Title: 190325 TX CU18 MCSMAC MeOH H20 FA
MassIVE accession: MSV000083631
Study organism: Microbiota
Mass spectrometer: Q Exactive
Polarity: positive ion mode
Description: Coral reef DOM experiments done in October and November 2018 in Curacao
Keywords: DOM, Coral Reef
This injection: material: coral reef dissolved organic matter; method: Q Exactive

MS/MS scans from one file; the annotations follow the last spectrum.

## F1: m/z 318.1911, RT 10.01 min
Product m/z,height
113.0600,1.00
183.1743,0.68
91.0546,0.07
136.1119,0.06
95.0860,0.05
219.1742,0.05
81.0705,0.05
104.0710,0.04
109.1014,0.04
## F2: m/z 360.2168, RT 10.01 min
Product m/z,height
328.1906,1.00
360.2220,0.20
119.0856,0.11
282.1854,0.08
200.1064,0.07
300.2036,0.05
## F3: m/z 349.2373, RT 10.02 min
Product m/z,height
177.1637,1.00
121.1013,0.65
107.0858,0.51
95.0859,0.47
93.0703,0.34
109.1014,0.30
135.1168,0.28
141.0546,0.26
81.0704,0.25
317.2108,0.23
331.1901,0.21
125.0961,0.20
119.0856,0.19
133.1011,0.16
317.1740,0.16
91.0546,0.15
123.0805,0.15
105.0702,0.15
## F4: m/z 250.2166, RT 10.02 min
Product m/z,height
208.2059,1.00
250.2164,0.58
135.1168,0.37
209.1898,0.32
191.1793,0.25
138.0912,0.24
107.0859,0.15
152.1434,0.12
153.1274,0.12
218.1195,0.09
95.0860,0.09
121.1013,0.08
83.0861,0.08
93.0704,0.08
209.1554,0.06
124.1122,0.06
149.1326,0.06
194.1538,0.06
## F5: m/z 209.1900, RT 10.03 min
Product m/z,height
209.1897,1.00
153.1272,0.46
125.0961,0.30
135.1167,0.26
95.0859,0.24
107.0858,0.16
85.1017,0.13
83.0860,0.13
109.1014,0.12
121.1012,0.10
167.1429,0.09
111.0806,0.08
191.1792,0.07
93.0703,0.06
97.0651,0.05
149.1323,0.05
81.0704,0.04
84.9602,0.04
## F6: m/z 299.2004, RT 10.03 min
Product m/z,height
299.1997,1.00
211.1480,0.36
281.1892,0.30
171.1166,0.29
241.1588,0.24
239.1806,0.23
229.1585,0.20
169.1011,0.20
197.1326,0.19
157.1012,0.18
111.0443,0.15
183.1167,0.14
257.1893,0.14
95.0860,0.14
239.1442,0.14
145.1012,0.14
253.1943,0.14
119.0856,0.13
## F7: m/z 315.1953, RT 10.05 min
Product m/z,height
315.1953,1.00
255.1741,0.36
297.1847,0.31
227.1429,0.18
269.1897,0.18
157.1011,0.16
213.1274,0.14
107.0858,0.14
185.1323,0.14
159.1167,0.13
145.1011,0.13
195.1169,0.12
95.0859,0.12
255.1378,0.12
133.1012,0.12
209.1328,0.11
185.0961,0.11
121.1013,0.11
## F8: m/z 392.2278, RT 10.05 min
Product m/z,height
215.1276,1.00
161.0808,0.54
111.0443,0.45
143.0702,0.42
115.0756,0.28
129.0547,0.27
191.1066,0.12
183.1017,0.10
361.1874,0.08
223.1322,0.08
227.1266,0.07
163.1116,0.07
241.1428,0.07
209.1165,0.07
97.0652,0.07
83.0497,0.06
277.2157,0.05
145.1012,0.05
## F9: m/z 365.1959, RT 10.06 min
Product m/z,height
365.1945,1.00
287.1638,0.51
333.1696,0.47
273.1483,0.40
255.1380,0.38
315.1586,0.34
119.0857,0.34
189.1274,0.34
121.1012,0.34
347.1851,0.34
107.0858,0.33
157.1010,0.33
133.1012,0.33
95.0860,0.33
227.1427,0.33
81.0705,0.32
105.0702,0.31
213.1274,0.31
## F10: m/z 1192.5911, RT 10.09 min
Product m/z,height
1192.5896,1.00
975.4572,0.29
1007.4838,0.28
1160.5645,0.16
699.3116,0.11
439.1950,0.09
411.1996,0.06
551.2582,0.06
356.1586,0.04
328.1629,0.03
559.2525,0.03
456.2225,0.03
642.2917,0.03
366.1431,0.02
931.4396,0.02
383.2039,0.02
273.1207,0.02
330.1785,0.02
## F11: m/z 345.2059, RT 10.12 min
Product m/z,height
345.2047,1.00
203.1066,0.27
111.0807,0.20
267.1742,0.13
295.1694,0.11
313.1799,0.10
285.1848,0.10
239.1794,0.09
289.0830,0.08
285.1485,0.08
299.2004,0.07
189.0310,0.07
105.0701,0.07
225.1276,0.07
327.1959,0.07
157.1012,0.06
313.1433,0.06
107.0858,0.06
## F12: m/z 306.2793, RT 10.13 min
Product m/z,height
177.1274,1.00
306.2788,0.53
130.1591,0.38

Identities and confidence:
F1 (318.1911): C15H28NO6+; most likely C15H24O6 as [M+NH4]+. No structure assigned. (p = 0.91).
Peak assignments: 183.1743 C12H23O+ (C3H5NO5 lost); 113.0600 C6H9O2+; 109.1014 C8H13+; 95.0860 C7H11+; 91.0546 C7H7+; 81.0705 C6H9+
F2 (360.2168): Composition C21H30NO4+; not identified further. (p = 1.00).
Peak assignments: 360.2220 C21H30NO4+ precursor; 328.1906 C20H26NO3+ (CH4O lost); 282.1854 C19H24NO+ (C2H6O3 lost); 119.0856 C9H11+
F3 (349.2373): Composition C21H33O4+; not identified further. (p = 1.00).
Peak assignments: 177.1637 C13H21+ (C8H12O4 lost); 141.0546 C7H9O3+; 135.1168 C10H15+; 133.1011 C10H13+; 125.0961 C8H13O+; 123.0805 C8H11O+; 121.1013 C9H13+; 119.0856 C9H11+; 109.1014 C8H13+; 107.0858 C8H11+; 105.0702 C8H9+; 95.0859 C7H11+; 93.0703 C7H9+; 91.0546 C7H7+; 81.0704 C6H9+
F4 (250.2166): Composition C16H28NO+; not identified further.
Peak assignments: 250.2164 C16H28NO+ precursor; 209.1898 C14H25O+ (C2H3N lost); 208.2059 C14H26N+ (C2H2O lost); 194.1538 C12H20NO+ (C4H8 lost); 191.1793 C14H23+ (C2H5NO lost); 153.1274 C10H17O+ (C6H11N lost); 152.1434 C10H18N+ (C6H10O lost); 149.1326 C11H17+ (C5H11NO lost); 138.0912 C8H12NO+ (C8H16 lost); 135.1168 C10H15+ (C6H13NO lost); 124.1122 C8H14N+ (C8H14O lost); 121.1013 C9H13+ (C7H15NO lost); 107.0859 C8H11+ (C8H17NO lost); 95.0860 C7H11+ (C9H17NO lost); 93.0704 C7H9+ (C9H19NO lost); 83.0861 C6H11+ (C10H17NO lost)
F5 (209.1900): Composition C14H25O+; not identified further. (p = 1.00) Possibly an in-source product of F4.
Peak assignments: 209.1897 C14H25O+ precursor; 191.1792 C14H23+ (H2O lost); 167.1429 C11H19O+ (C3H6 lost); 153.1272 C10H17O+ (C4H8 lost); 149.1323 C11H17+ (C3H8O lost); 135.1167 C10H15+ (C4H10O lost); 125.0961 C8H13O+ (C6H12 lost); 121.1012 C9H13+ (C5H12O lost); 111.0806 C7H11O+ (C7H14 lost); 109.1014 C8H13+ (C6H12O lost); 107.0858 C8H11+ (C6H14O lost); 97.0651 C6H9O+ (C8H16 lost); 95.0859 C7H11+ (C7H14O lost); 93.0703 C7H9+ (C7H16O lost); 85.1017 C6H13+ (C8H12O lost); 83.0860 C6H11+ (C8H14O lost); 81.0704 C6H9+ (C8H16O lost)
F6 (299.2004): Composition C20H27O2+; not identified further. (p = 1.00).
Peak assignments: 299.1997 C20H27O2+ precursor; 241.1588 C17H21O+ (C3H6O lost); 239.1806 C18H23+ (C2H4O2 lost); 239.1442 C17H19O+ (C3H8O lost); 229.1585 C16H21O+ (C4H6O lost); 211.1480 C16H19+ (C4H8O2 lost); 197.1326 C15H17+ (C5H10O2 lost); 183.1167 C14H15+ (C6H12O2 lost); 171.1166 C13H15+ (C7H12O2 lost); 169.1011 C13H13+ (C7H14O2 lost); 157.1012 C12H13+ (C8H14O2 lost); 145.1012 C11H13+ (C9H14O2 lost); 119.0856 C9H11+ (C11H16O2 lost); 111.0443 C6H7O2+ (C14H20 lost); 95.0860 C7H11+
F7 (315.1953): Composition C20H27O3+; not identified further.
Peak assignments: 315.1953 C20H27O3+ precursor; 297.1847 C20H25O2+ (H2O lost); 269.1897 C19H25O+ (CH2O2 lost); 255.1741 C18H23O+ (C2H4O2 lost); 255.1378 C17H19O2+ (C3H8O lost); 227.1429 C16H19O+ (C4H8O2 lost); 213.1274 C15H17O+ (C5H10O2 lost); 209.1328 C16H17+ (C4H10O3 lost); 195.1169 C15H15+ (C5H12O3 lost); 185.1323 C14H17+ (C6H10O3 lost); 185.0961 C13H13O+ (C7H14O2 lost); 159.1167 C12H15+ (C8H12O3 lost); 157.1011 C12H13+ (C8H14O3 lost); 145.1011 C11H13+ (C9H14O3 lost); 133.1012 C10H13+ (C10H14O3 lost); 121.1013 C9H13+ (C11H14O3 lost); 107.0858 C8H11+; 95.0859 C7H11+
F8 (392.2278): C18H34NO8+; most likely C18H30O8 as [M+NH4]+. No structure assigned.
Peak assignments: 361.1874 C17H29O8+ (CH5N lost); 215.1276 C11H19O4+ (C7H15NO4 lost); 191.1066 C12H15O2+; 183.1017 C10H15O3+; 163.1116 C11H15O+; 161.0808 C7H13O4+; 145.1012 C11H13+; 143.0702 C7H11O3+; 129.0547 C6H9O3+; 115.0756 C6H11O2+; 111.0443 C6H7O2+; 97.0652 C6H9O+; 83.0497 C5H7O+
Candidates for C18H30O8 [M+NH4]+, with the chance of each: COC(=O)CCCCC(=O)OCCCCOC(=O)CCCCC(=O)OC 31%; something else 69%
F9 (365.1959): Composition C20H29O6+; not identified further. (p = 1.00).
Peak assignments: 365.1945 C20H29O6+ precursor; 347.1851 C20H27O5+ (H2O lost); 333.1696 C19H25O5+ (CH4O lost); 287.1638 C18H23O3+ (C2H6O3 lost); 273.1483 C17H21O3+ (C3H8O3 lost); 255.1380 C17H19O2+ (C3H10O4 lost); 227.1427 C16H19O+ (C4H10O5 lost); 213.1274 C15H17O+ (C5H12O5 lost); 189.1274 C13H17O+ (C7H12O5 lost); 157.1010 C12H13+; 133.1012 C10H13+; 121.1012 C9H13+; 119.0857 C9H11+; 107.0858 C8H11+; 105.0702 C8H9+; 95.0860 C7H11+; 81.0705 C6H9+
F10 (1192.5911): Unknown.
F11 (345.2059): Unknown.
F12 (306.2793): C20H36NO+; most likely C20H35NO as [M+H]+. No structure assigned. Class: Benzene and substituted derivatives.
Peak assignments: 306.2788 C20H36NO+ precursor; 177.1274 C12H17O+ (C8H19N lost); 130.1591 C8H20N+ (C12H16O lost)
Candidates for C20H35NO [M+H]+, with the chance of each: 2-tert-butyl-6-[(dibutylamino)methyl]-4-methylphenol, CCCCN(CCCC)Cc1cc(C)cc(C(C)(C)C)c1O 34%; 2-tert-butyl-4-[(dibutylamino)methyl]-6-methylphenol, CCCCN(CCCC)Cc1cc(C)c(O)c(C(C)(C)C)c1 4%; something else 62%
